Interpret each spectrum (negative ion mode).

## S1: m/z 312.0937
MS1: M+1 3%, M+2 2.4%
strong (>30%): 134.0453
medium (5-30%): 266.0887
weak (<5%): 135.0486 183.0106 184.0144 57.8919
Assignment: The ion is C11H14N5O6-. Class: Purine nucleosides. (p = 1.00). Retention 13.1 min. Energy setting: 30.

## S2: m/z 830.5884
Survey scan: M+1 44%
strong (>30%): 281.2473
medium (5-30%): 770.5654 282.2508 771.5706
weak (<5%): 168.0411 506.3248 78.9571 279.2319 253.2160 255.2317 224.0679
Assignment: PC 18:1_18:1, C44H84NO8P, [M+HCOO]-; phosphatidylcholine by its class-specific fragments. Retention 13.1 min. Energy setting: 30.

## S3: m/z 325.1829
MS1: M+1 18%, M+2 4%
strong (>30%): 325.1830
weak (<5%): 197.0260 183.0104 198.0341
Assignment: C18H29O3S-; most likely C18H30O3S as [M-H]-. No structure assigned. Class: Benzene and substituted derivatives. (p = 0.94). Retention 13.1 min. Energy setting: 30.
Possible structures for C18H30O3S [M-H]- (probability): 4-dodecan-3-ylbenzenesulfonic acid, CCCCCCCCCC(CC)c1ccc(S(=O)(=O)O)cc1: 23% | 2-dodecylbenzenesulfonic acid, CCCCCCCCCCCCc1ccccc1S(=O)(=O)O: 13% | Dodecylbenzenesulfonic acid, CCCCCCCCCCCCc1ccc(S(=O)(=O)O)cc1: 4% | 4-dodecan-2-ylbenzenesulfonic acid, CCCCCCCCCCC(C)c1ccc(S(=O)(=O)O)cc1: 3% | 3-dodecan-3-ylbenzenesulfonic acid, CCCCCCCCCC(CC)c1cccc(S(=O)(=O)O)c1: 3% | none of these: 54%

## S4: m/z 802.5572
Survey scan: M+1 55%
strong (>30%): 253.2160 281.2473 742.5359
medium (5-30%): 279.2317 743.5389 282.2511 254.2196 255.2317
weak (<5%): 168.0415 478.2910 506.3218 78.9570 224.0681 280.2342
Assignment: Fragments are those of a phosphatidylcholine. Mass fits PC 16:1_18:1, C42H80NO8P, as [M+HCOO]-. Retention 13.2 min. Energy setting: 30.

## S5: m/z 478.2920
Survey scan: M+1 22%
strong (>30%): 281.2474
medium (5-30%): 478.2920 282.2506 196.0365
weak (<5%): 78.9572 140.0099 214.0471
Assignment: Fragments are those of a lysophosphatidylethanolamine. Mass fits LPE 18:1, C23H46NO7P, as [M-H]-. Retention 13.2 min. Energy setting: 30.

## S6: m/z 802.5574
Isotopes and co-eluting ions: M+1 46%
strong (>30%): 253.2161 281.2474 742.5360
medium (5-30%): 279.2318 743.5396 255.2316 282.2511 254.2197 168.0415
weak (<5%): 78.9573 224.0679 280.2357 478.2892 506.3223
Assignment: phosphatidylcholine; PC 16:1_18:1; C42H80NO8P; [M+HCOO]-. Retention 13.3 min. Energy setting: 30.

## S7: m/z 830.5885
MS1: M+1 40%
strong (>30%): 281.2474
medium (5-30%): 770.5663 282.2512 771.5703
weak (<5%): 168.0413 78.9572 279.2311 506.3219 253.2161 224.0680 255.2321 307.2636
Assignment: Fragments are those of a phosphatidylcholine. Mass fits PC 18:1_18:1, C44H84NO8P, as [M+HCOO]-. Retention 13.3 min. Energy setting: 30.

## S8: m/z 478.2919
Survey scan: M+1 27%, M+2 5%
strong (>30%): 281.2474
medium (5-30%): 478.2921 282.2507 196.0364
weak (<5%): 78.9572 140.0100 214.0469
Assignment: Level 3: LPE 18:1 | C23H46NO7P | [M-H]-. Retention 13.3 min. Energy setting: 30.

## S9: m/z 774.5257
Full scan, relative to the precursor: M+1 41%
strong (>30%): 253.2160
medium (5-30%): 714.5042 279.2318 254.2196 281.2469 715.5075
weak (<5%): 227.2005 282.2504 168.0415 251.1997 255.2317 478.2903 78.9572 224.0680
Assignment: PC 16:1_16:1, C40H76NO8P, [M+HCOO]-; phosphatidylcholine by its class-specific fragments. Retention 13.3 min. Energy setting: 30.

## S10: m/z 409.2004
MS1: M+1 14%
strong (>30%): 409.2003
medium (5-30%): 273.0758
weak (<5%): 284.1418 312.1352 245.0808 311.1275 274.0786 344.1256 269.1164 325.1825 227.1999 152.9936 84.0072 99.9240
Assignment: C25H29O5-; most likely C25H30O5 as [M-H]-. No structure assigned. (p = 0.97). Retention 13.3 min. Energy setting: 30.
Possible structures for C25H30O5 [M-H]- (probability): CC(C)=CCC1C(C)=CCC2(C)C(=O)c3c(c(C=O)c(O)c(O)c3C(C)C)C(=O)C12: 14% | Heliocide H4, CC(C)=CCC1C(C)=CCC2C(=O)c3c(C=O)c(O)c(O)c(C(C)C)c3C(=O)C21C: 9% | CC(C)=CCCC1=CCC2(C)C(=O)c3c(c(C=O)c(O)c(O)c3C(C)C)C(=O)C2C1: 9% | CC(C)=CCCC1=CCC2C(=O)c3c(C=O)c(O)c(O)c(C(C)C)c3C(=O)C2(C)C1: 9% | none of these: 59%

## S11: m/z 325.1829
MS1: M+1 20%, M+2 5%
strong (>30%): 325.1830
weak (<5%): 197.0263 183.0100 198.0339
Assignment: C18H29O3S-; most likely C18H30O3S as [M-H]-. No structure assigned. Class: Benzene and substituted derivatives. (p = 0.99). Retention 13.3 min. Energy setting: 30.
Possible structures for C18H30O3S [M-H]- (probability): 4-dodecan-3-ylbenzenesulfonic acid, CCCCCCCCCC(CC)c1ccc(S(=O)(=O)O)cc1: 28% | none of these: 72%

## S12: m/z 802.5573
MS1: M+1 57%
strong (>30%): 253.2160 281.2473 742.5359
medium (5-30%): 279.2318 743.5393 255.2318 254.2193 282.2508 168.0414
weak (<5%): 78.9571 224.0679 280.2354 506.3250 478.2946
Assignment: phosphatidylcholine; PC 16:1_18:1; C42H80NO8P; [M+HCOO]-. Retention 13.4 min. Energy setting: 30.

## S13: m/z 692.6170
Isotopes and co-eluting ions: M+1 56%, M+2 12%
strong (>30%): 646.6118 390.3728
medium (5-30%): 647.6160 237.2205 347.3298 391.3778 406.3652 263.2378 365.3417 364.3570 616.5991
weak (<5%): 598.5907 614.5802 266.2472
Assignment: The ion is C43H82NO5-. Class: Sphingolipids. (p = 1.00). Retention 13.4 min. Energy setting: 30.

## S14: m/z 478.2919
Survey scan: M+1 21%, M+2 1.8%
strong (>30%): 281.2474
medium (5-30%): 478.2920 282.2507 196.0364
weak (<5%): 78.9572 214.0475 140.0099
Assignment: [M-H]- of LPE 18:1, C23H46NO7P (rule-based lipid annotation). Retention 13.4 min. Energy setting: 30.

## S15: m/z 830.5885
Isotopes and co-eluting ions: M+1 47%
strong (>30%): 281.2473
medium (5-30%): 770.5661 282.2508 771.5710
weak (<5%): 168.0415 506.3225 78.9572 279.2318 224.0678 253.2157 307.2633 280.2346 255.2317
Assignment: Level 3: PC 18:1_18:1 | C44H84NO8P | [M+HCOO]-. Retention 13.4 min. Energy setting: 30.

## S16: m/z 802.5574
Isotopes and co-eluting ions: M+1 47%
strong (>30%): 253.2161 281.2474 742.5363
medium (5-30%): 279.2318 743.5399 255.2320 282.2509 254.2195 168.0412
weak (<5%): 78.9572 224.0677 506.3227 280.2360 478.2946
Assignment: [M+HCOO]- of PC 16:1_18:1, C42H80NO8P (rule-based lipid annotation). Retention 13.5 min. Energy setting: 30.

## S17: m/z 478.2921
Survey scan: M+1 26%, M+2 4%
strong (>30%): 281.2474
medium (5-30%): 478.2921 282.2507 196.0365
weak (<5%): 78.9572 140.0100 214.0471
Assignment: LPE 18:1, C23H46NO7P, [M-H]-; lysophosphatidylethanolamine by its class-specific fragments. Retention 13.5 min. Energy setting: 30.

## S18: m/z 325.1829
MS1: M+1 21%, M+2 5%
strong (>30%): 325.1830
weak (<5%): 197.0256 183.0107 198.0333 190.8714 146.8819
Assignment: C18H29O3S-; most likely C18H30O3S as [M-H]-. No structure assigned. Class: Benzene and substituted derivatives. (p = 0.97). Retention 13.5 min. Energy setting: 30.
Possible structures for C18H30O3S [M-H]- (probability): Dodecylbenzenesulfonic acid, CCCCCCCCCCCCc1ccc(S(=O)(=O)O)cc1: 30% | 4-dodecan-3-ylbenzenesulfonic acid, CCCCCCCCCC(CC)c1ccc(S(=O)(=O)O)cc1: 10% | 2-dodecylbenzenesulfonic acid, CCCCCCCCCCCCc1ccccc1S(=O)(=O)O: 6% | 4-dodecan-2-ylbenzenesulfonic acid, CCCCCCCCCCC(C)c1ccc(S(=O)(=O)O)cc1: 3% | none of these: 51%

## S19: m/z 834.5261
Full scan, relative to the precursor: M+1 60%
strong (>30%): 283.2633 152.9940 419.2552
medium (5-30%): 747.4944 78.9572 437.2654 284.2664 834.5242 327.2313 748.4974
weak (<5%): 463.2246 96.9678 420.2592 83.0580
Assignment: PS 18:0_22:6, C46H78NO10P, [M-H]-; phosphatidylserine by its class-specific fragments. Retention 13.5 min. Energy setting: 30.

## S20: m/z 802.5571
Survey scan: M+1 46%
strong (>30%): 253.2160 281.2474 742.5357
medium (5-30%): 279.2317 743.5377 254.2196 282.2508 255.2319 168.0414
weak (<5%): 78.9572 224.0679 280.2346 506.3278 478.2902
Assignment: phosphatidylcholine; PC 16:1_18:1; C42H80NO8P; [M+HCOO]-. Retention 13.6 min. Energy setting: 30.

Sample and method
Organism: Homo sapiens
Treatment: nicotinamide 10 mM for 6 h, then pyruvate deprivation
Method: negative mode, HSS T3 reversed phase
Strain: RKO
Genotype: SIRT3 knockdown (shSIRT3)
Time: 72 h pyruvate deprivation
Material: colorectal cancer cells
Dataset: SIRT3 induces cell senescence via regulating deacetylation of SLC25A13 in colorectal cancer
